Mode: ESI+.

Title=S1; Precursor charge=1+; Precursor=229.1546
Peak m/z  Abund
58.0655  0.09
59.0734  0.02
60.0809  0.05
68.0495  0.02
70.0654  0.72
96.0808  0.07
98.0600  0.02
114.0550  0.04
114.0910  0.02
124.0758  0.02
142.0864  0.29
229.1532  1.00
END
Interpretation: No annotation. tR 626 s.

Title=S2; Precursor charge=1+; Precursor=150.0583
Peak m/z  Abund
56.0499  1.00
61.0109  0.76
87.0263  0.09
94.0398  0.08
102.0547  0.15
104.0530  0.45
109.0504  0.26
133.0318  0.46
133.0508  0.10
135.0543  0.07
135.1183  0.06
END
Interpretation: Methionine, C5H11NO2S, [M+H]+, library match (level 2). SMILES CSCCC(N)C(=O)O. tR 605 s.
Peak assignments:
  m/z 56.0499 C3H6N+ (C2H6O2S lost)
  m/z 61.0109 C2H5S+ (C3H7NO2 lost)
  m/z 87.0263 C4H7S+ (CH5NO2 lost)
  m/z 102.0547 C4H8NO2+ (CH4S lost)
  m/z 104.0530 C4H10NS+ (CH2O2 lost)
  m/z 133.0318 C5H9O2S+ (NH3 lost)

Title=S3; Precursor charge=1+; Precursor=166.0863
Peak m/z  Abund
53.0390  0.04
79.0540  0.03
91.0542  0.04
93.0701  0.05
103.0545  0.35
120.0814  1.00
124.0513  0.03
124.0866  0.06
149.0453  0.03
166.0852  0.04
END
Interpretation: Putatively Phenylalanine (C9H11NO2, [M+H]+): NC(Cc1ccccc1)C(=O)O. tR 554 s.
Peak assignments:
  m/z 53.0390 C4H5+
  m/z 79.0540 C6H7+ (piece *c1ccccc1)
  m/z 91.0542 C7H7+ benzyl/tropylium
  m/z 93.0701 C7H9+ (piece *Cc1ccccc1)
  m/z 103.0545 C8H7+ (CH5NO2 lost)
  m/z 120.0814 C8H10N+ phenylalanine immonium
  m/z 166.0852 C9H12NO2+ precursor

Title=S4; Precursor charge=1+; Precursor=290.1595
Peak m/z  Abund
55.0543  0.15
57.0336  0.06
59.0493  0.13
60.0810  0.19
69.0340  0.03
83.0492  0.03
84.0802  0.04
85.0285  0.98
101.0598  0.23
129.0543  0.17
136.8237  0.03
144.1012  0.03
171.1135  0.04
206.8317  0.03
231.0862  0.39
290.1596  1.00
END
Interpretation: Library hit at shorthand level: CAR 6:1;O2 | C13H23NO6 | [M+H]+. tR 589 s.
Peak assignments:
  m/z 55.0543 C4H7+
  m/z 57.0336 C3H5O+
  m/z 59.0493 C3H7O+
  m/z 60.0810 C3H10N+
  m/z 83.0492 C5H7O+
  m/z 85.0285 C4H5O2+
  m/z 101.0598 C5H9O2+
  m/z 129.0543 C6H9O3+
  m/z 144.1012 C7H14NO2+
  m/z 231.0862 C10H15O6+ (C3H9N lost)
  m/z 290.1596 C13H24NO6+ precursor

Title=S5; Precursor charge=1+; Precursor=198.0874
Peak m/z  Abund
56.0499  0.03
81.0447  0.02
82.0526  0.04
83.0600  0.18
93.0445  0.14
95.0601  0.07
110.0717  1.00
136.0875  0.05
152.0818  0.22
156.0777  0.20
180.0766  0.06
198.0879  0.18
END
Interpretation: [M+H]+ of N-Acetylhistidine (C8H11N3O3); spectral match. CC(=O)NC(Cc1cnc[nH]1)C(=O)O. tR 564 s.
Peak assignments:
  m/z 56.0499 C3H6N+
  m/z 81.0447 C4H5N2+ (piece *Cc1cnc[nH]1)
  m/z 83.0600 C4H7N2+ (piece *Cc1cnc[nH]1)
  m/z 93.0445 C5H5N2+
  m/z 95.0601 C5H7N2+
  m/z 110.0717 C5H8N3+ histidine immonium
  m/z 152.0818 C7H10N3O+ (CH2O2 lost)
  m/z 156.0777 C6H10N3O2+ (C2H2O lost)
  m/z 180.0766 C8H10N3O2+ (H2O lost)
  m/z 198.0879 C8H12N3O3+ precursor

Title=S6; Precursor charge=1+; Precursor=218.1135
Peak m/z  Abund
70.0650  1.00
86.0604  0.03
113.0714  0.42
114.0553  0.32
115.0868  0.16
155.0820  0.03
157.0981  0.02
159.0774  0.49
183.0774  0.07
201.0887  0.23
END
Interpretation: Level 2: Acetylcitrulline | C8H15N3O4 | [M+H]+ | CC(=O)NC(CCCNC(N)=O)C(=O)O. tR 595 s.
Peak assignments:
  m/z 70.0650 C4H8N+
  m/z 86.0604 C4H8NO+
  m/z 113.0714 C5H9N2O+
  m/z 114.0553 C5H8NO2+
  m/z 115.0868 C5H11N2O+
  m/z 155.0820 C7H11N2O2+ (CH5NO2 lost)
  m/z 157.0981 C7H13N2O2+ (CH3NO2 lost)
  m/z 159.0774 C6H11N2O3+ (piece *C(CCCNC(N)=O)C(=O)O)
  m/z 183.0774 C8H11N2O3+ (H2O + NH3 lost)

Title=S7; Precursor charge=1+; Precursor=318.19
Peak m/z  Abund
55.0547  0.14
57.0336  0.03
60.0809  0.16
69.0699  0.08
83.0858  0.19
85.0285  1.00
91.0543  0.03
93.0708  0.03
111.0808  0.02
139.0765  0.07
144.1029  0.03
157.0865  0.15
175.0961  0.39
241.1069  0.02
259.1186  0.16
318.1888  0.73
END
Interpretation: Putatively Suberoyl-L-carnitine (C15H27NO6, [M+H]+): C[N+](C)(C)C(CCC(=O)[O-])OC(=O)CCCCCCC(=O)O. tR 556 s.
Peak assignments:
  m/z 60.0809 C3H10N+ protonated trimethylamine
  m/z 69.0699 C5H9+
  m/z 83.0858 C6H11+
  m/z 85.0285 C4H5O2+
  m/z 111.0808 C7H11O+
  m/z 144.1029 C7H14NO2+ (piece *C(CCC(=O)[O-])[N+](C)(C)C)
  m/z 157.0865 C8H13O3+ (piece *C(=O)CCCCCCC(=O)O)
  m/z 175.0961 C8H15O4+ (piece *OC(=O)CCCCCCC(=O)O)
  m/z 241.1069 C12H17O5+ (C3H11NO lost)
  m/z 259.1186 C12H19O6+ (C3H9N lost)
  m/z 318.1888 C15H28NO6+ precursor

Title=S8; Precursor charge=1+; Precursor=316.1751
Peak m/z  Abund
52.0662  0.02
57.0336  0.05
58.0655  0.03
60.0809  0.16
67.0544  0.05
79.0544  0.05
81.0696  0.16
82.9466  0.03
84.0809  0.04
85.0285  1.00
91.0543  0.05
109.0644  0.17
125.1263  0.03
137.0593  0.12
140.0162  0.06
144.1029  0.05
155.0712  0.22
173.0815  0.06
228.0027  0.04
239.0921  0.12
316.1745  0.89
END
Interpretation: Level 3: CAR 8:2;O2 | C15H25NO6 | [M+H]+. tR 583 s.
Peak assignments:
  m/z 57.0336 C3H5O+
  m/z 60.0809 C3H10N+
  m/z 67.0544 C5H7+
  m/z 79.0544 C6H7+
  m/z 81.0696 C6H9+
  m/z 85.0285 C4H5O2+
  m/z 91.0543 C7H7+
  m/z 109.0644 C7H9O+
  m/z 137.0593 C8H9O2+
  m/z 144.1029 C7H14NO2+
  m/z 155.0712 C8H11O3+
  m/z 173.0815 C8H13O4+
  m/z 239.0921 C12H15O5+ (C3H11NO lost)
  m/z 316.1745 C15H26NO6+ precursor

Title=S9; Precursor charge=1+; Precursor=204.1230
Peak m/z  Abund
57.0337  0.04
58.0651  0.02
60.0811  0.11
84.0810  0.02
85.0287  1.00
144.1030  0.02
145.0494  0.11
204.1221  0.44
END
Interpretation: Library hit: Acetylcarnitine; C9H17NO4; [M+H]+; CC(=O)OC(CC(=O)[O-])C[N+](C)(C)C. tR 579 s.
Peak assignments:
  m/z 57.0337 C3H5O+
  m/z 58.0651 C3H8N+ dimethyliminium
  m/z 60.0811 C3H10N+ protonated trimethylamine
  m/z 84.0810 C5H10N+
  m/z 85.0287 C4H5O2+ acylcarnitine marker
  m/z 145.0494 C6H9O4+ (C3H9N lost)
  m/z 204.1221 C9H18NO4+ precursor

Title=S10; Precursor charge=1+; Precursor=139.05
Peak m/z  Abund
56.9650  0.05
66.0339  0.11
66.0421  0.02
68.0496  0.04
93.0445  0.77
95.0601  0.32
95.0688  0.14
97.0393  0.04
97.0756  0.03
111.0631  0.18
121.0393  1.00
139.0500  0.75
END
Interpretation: Neutral formula C6H6N2O2 ([M+H]+); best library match Urocanic acid, SMILES C(=CC(=O)O)c1cnc[nH]1. tR 606 s.
Peak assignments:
  m/z 66.0339 C4H4N+ (C2H3NO2 lost)
  m/z 68.0496 C4H6N+ (C2HNO2 lost)
  m/z 93.0445 C5H5N2+ (CH2O2 lost)
  m/z 95.0601 C5H7N2+ (CO2 lost)
  m/z 97.0393 C4H5N2O+ (C2H2O lost)
  m/z 121.0393 C6H5N2O+ (H2O lost)
  m/z 139.0500 C6H7N2O2+ precursor

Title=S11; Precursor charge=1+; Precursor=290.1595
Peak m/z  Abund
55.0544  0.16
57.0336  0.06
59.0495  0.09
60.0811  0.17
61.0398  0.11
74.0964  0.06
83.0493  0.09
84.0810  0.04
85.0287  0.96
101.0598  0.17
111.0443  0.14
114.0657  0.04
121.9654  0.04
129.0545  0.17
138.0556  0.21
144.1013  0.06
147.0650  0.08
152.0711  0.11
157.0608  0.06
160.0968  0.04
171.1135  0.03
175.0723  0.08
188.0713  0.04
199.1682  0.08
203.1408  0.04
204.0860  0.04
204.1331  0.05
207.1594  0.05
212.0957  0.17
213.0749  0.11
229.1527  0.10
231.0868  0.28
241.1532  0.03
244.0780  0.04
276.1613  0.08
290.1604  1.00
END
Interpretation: Lipid: CAR 6:1;O2 (C13H23NO6, [M+H]+). tR 621 s.
Peak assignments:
  m/z 55.0544 C4H7+
  m/z 57.0336 C3H5O+
  m/z 59.0495 C3H7O+
  m/z 60.0811 C3H10N+
  m/z 74.0964 C4H12N+
  m/z 83.0493 C5H7O+
  m/z 84.0810 C5H10N+
  m/z 85.0287 C4H5O2+
  m/z 101.0598 C5H9O2+
  m/z 111.0443 C6H7O2+
  m/z 129.0545 C6H9O3+
  m/z 138.0556 C7H8NO2+
  m/z 144.1013 C7H14NO2+
  m/z 147.0650 C6H11O4+
  m/z 152.0711 C8H10NO2+
  m/z 160.0968 C7H14NO3+
  m/z 188.0713 C11H10NO2+
  m/z 204.0860 C8H14NO5+ (C5H10O lost)
  m/z 207.1594 C10H23O4+ (C3HNO2 lost)
  m/z 213.0749 C10H13O5+ (C3H11NO lost)
  m/z 231.0868 C10H15O6+ (C3H9N lost)
  m/z 290.1604 C13H24NO6+ precursor

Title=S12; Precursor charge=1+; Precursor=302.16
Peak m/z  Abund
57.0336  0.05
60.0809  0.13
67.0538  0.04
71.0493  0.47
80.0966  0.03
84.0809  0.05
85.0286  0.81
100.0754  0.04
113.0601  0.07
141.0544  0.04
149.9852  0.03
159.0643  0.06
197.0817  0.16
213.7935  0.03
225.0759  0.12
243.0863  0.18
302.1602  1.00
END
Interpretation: acylcarnitine; CAR 7:2;O2; C14H23NO6; [M+H]+. The places of the oxygens and of any double bond are not determined. tR 610 s.
Peak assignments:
  m/z 57.0336 C3H5O+
  m/z 60.0809 C3H10N+
  m/z 67.0538 C5H7+
  m/z 71.0493 C4H7O+
  m/z 84.0809 C5H10N+
  m/z 85.0286 C4H5O2+
  m/z 100.0754 C5H10NO+
  m/z 113.0601 C6H9O2+
  m/z 141.0544 C7H9O3+
  m/z 159.0643 C7H11O4+
  m/z 197.0817 C10H13O4+
  m/z 225.0759 C11H13O5+ (C3H11NO lost)
  m/z 243.0863 C11H15O6+ (C3H9N lost)
  m/z 302.1602 C14H24NO6+ precursor

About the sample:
Source: Homo sapiens
MS platform: Q Exactive
Study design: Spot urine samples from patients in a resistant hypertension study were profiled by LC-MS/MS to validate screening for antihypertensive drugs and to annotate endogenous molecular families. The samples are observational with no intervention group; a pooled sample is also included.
Material: urine
Clinical group: resistant hypertension patients
Extract: chloroform/methanol/water (1:3:1)
Method: pHILIC, Q Exactive, positive mode MS/MS
Smoking: NonSmoker
Dataset: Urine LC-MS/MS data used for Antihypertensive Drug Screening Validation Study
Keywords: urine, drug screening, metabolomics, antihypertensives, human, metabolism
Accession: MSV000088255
